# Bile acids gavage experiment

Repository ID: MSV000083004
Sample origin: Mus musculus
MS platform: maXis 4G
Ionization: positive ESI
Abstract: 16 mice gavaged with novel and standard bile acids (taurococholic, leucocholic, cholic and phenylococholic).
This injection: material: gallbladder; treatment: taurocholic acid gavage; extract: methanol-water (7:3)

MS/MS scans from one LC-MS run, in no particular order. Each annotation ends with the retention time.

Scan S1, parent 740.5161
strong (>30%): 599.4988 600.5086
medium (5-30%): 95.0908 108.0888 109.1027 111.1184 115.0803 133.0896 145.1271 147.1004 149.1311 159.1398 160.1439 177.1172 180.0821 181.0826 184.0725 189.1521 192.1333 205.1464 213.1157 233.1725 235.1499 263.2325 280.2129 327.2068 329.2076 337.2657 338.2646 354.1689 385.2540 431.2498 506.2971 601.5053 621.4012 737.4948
The ion is C41H75NO8P+. tR 9.56 min.
Fragment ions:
  m/z 180.0821 C13H10N+
  m/z 184.0725 C5H15NO4P+
  m/z 205.1464 C13H19NO+•
  m/z 235.1499 C18H19+
  m/z 280.2129 C13H30NO5+
  m/z 327.2068 C18H32O3P+
  m/z 329.2076 C14H34O6P+
  m/z 385.2540 C28H33O+
  m/z 600.5086 C35H71NO4P+

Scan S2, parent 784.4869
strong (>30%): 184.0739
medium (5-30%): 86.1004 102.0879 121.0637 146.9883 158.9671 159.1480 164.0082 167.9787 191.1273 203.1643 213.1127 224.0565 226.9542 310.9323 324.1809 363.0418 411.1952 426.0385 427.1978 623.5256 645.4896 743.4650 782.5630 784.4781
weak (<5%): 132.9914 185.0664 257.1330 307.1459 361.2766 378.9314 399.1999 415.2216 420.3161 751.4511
The ion is best explained as C45H71NO8P+. tR 10.69 min.
Fragment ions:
  m/z 184.0739 C5H15NO4P+
  m/z 191.1273 C9H19O4+
  m/z 203.1643 C11H23O3+
  m/z 213.1127 C11H17O4+
  m/z 224.0565 C10H10NO5+
  m/z 257.1330 C20H17+
  m/z 307.1459 C17H24O3P+
  m/z 324.1809 C17H26NO5+
  m/z 645.4896 C43H65O4+
  m/z 743.4650 C43H68O8P+ loss of C2H3N

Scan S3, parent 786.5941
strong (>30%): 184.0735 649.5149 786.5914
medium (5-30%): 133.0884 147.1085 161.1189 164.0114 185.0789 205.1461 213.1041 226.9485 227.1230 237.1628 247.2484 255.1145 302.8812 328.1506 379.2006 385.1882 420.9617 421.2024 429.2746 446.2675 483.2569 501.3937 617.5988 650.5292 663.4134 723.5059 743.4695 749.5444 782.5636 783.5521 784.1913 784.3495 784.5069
phosphatidylcholine; PC 36:2; C44H84NO8P; [M+H]+. Sum composition; the individual chains are not resolved. tR 10.38 min.
Fragment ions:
  m/z 164.0114 C4H7NO4P+
  m/z 184.0735 C5H15NO4P+
  m/z 255.1145 C13H20O3P+
  m/z 328.1506 C12H27NO7P+
  m/z 446.2675 C22H41NO6P+
  m/z 617.5988 C38H82O3P+
  m/z 649.5149 C36H74O7P+
  m/z 650.5292 C39H73NO4P+

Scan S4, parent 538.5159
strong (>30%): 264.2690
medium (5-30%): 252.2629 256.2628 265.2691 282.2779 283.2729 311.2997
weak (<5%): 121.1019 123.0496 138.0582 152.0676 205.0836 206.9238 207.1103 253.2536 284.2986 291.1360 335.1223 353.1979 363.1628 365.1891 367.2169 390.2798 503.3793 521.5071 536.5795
[M+H]+ of Cer 18:1;O2/16:0, C34H67NO3 (rule-based lipid annotation). Double-bond positions are not determined. tR 11.99 min.
Fragment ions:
  m/z 256.2628 C16H34NO+
  m/z 264.2690 C18H34N+
  m/z 282.2779 C18H36NO+

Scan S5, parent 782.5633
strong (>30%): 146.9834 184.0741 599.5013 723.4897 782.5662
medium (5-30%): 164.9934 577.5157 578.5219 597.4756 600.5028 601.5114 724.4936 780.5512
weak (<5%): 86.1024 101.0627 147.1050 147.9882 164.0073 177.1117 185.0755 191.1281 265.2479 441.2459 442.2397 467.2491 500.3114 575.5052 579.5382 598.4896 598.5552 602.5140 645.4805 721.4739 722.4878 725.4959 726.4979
The ion is C42H82NNaO8P+. Likely class: Glycerophospholipids. tR 8.86 min.
Fragment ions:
  m/z 146.9834 C4H4O4P+
  m/z 164.9934 C2H7NaO5P+
  m/z 723.4897 C39H73NaO8P+ loss of C3H9N
  m/z 782.5662 C42H82NNaO8P+ (precursor)

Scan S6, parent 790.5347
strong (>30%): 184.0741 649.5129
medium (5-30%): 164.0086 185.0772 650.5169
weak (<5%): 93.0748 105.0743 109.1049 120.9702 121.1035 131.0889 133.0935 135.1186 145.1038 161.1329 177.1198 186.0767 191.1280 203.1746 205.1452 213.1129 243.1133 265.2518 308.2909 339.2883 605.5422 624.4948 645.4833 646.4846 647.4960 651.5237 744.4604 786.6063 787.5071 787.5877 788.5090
The ion is C45H77NO8P+. Likely class: Glycerophospholipids. tR 9.61 min.
Fragment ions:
  m/z 184.0741 C5H15NO4P+

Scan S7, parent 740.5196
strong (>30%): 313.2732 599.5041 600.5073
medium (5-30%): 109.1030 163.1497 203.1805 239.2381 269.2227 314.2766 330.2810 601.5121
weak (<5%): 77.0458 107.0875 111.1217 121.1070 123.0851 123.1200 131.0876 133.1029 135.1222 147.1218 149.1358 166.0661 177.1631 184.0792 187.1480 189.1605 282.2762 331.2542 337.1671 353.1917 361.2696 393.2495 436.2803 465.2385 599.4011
PE 36:4, C41H74NO8P, [M+H]+; phosphatidylethanolamine by its class-specific fragments. tR 13.16 min.
Fragment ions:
  m/z 163.1497 C12H19+
  m/z 203.1805 C15H23+
  m/z 239.2381 C16H31O+
  m/z 313.2732 C19H37O3+
  m/z 330.2810 C22H36NO+
  m/z 599.5041 C39H67O4+

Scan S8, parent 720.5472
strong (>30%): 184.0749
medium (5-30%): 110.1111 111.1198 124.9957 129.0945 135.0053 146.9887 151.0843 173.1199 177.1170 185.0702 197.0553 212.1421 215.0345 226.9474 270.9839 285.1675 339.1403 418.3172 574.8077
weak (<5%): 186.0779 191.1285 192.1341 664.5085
Level 3: PC 31:0 | C39H78NO8P | [M+H]+. tR 8.69 min.
Fragment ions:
  m/z 191.1285 C9H19O4+

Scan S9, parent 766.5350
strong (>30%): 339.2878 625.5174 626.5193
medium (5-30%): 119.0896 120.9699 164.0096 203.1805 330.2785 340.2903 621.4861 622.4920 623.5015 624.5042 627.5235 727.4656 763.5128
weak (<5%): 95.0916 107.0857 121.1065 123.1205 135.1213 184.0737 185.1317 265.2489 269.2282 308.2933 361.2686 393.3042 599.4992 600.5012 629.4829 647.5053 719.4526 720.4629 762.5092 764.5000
Lipid: PE 38:5 (C43H76NO8P, [M+H]+). tR 13.15 min.
Fragment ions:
  m/z 120.9699 C2H2O4P+
  m/z 203.1805 C15H23+
  m/z 330.2785 C22H36NO+
  m/z 339.2878 C21H39O3+
  m/z 600.5012 C38H66NO4+

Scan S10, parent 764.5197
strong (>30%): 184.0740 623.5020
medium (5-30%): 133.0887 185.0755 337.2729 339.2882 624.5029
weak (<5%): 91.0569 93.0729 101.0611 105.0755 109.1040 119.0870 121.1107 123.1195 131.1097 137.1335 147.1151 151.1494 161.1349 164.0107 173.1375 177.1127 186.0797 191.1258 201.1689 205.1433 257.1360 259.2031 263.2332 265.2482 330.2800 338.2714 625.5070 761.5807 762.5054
The ion is C43H75NO8P+. Likely class: Glycerophospholipids. tR 9.21 min.
Fragment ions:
  m/z 184.0740 C5H15NO4P+
  m/z 337.2729 C21H37O3+
  m/z 339.2882 C21H39O3+
  m/z 624.5029 C40H66NO4+

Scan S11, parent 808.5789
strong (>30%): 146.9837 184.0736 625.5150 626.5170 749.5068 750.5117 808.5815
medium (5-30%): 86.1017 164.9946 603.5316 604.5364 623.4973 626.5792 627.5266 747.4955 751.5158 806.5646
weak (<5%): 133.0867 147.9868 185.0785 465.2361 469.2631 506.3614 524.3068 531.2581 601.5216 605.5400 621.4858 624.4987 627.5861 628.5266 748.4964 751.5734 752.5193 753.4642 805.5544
The ion is C44H84NNaO8P+. tR 8.86 min.
Fragment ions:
  m/z 146.9837 C4H4O4P+
  m/z 465.2361 C23H39NaO6P+
  m/z 627.5861 C39H80O3P+
  m/z 749.5068 C41H75NaO8P+ loss of C3H9N
  m/z 808.5815 C44H84NNaO8P+ (precursor)
